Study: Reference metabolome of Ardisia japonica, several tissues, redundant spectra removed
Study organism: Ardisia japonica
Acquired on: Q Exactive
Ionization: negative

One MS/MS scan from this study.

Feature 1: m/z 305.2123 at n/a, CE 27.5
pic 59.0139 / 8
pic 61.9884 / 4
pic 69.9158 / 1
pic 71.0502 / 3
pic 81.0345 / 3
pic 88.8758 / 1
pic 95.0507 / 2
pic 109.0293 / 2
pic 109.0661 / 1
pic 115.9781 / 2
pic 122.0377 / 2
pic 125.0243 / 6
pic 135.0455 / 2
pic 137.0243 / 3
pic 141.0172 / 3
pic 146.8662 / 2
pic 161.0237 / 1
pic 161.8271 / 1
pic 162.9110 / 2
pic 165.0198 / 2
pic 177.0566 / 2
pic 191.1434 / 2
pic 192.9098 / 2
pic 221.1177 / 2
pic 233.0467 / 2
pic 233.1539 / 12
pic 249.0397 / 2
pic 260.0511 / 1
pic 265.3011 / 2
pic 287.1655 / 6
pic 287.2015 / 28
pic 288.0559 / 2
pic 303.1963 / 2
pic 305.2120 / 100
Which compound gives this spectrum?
The ion is C19H29O3-.
Peak assignments: m/z 59.0139 C2H3O2- | m/z 71.0502 C4H7O- | m/z 81.0345 C5H5O- | m/z 95.0507 C6H7O- | m/z 109.0293 C6H5O2- | m/z 109.0661 C7H9O- | m/z 125.0243 C6H5O3- | m/z 135.0455 C8H7O2- | m/z 137.0243 C7H5O3- | m/z 177.0566 C10H9O3- | m/z 191.1434 C13H19O- | m/z 221.1177 C13H17O3- (C6H12 lost) | m/z 233.1539 C15H21O2- (C4H8O lost) | m/z 287.2015 C19H27O2- (H2O lost) | m/z 305.2120 C19H29O3- precursor
